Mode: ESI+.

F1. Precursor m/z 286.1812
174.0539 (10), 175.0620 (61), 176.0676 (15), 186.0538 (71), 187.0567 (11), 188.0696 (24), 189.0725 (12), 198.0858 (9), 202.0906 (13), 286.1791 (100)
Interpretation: Ion C18H24NO2+, likely [M+H]+ of C18H23NO2; structure open. Class: Quinolines and derivatives. Confidence 0.94. tR 8.2 min.
Peak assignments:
- 286.1791: precursor
- 188.0696: C11H10NO2+ loss of C7H14
- 186.0538: C11H8NO2+
- 174.0539: C10H8NO2+
Ranked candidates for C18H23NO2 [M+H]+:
- 1-hydroxy-2-(non-1-en-1-yl)quinolin-4-one, CCCCCCCC=Cc1cc(=O)c2ccccc2n1O: 0.26
- CCCCCCCC=Cc1[nH]c2ccccc2c(=O)c1O (in silico): 0.09
- other: 0.65

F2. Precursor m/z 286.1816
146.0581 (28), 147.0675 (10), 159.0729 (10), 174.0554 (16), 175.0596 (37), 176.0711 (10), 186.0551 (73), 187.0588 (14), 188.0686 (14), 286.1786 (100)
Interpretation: Ion C18H24NO2+, likely [M+H]+ of C18H23NO2; structure open. Class: Quinolines and derivatives. Confidence 0.92. tR 8.2 min.
Peak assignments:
- 286.1786: precursor
- 188.0686: C11H10NO2+ loss of C7H14
- 186.0551: C11H8NO2+
- 176.0711: C10H10NO2+
- 174.0554: C10H8NO2+
- 146.0581: C9H8NO+
Ranked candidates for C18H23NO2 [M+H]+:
- 1-hydroxy-2-(non-1-en-1-yl)quinolin-4-one, CCCCCCCC=Cc1cc(=O)c2ccccc2n1O: 0.30
- CCCCCCCC=Cc1[nH]c2ccccc2c(=O)c1O (in silico): 0.12
- other: 0.58

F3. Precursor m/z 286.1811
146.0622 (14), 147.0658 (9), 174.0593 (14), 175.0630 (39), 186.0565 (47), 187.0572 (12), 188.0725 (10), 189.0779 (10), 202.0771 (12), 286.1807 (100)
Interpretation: Ion C18H24NO2+, likely [M+H]+ of C18H23NO2; structure open. Class: Quinolines and derivatives. Confidence 0.92. tR 8.4 min.
Peak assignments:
- 286.1807: precursor
- 188.0725: C11H10NO2+ loss of C7H14
- 186.0565: C11H8NO2+
Ranked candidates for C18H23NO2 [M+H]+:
- 1-hydroxy-2-(non-1-en-1-yl)quinolin-4-one, CCCCCCCC=Cc1cc(=O)c2ccccc2n1O: 0.30
- CCCCCCCC=Cc1[nH]c2ccccc2c(=O)c1O (in silico): 0.12
- other: 0.58

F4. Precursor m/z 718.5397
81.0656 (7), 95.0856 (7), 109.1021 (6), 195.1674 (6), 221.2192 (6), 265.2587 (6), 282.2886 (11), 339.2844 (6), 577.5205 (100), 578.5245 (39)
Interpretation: Ion C39H77NO8P+, likely [M+H]+ of C39H76NO8P; structure open. Confidence 0.92. tR 8.7 min.
Peak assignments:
- 577.5205: C37H69O4+
- 109.1021: C8H13+
- 95.0856: C7H11+

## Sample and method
Organism or sample type: Pseudomonas aeruginosa
MS platform: microTOF LC
Extract: ethyl acetate/methanol
Genotype: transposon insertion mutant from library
Strain: PA14
Data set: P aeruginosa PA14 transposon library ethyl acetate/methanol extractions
Tags: proteomics
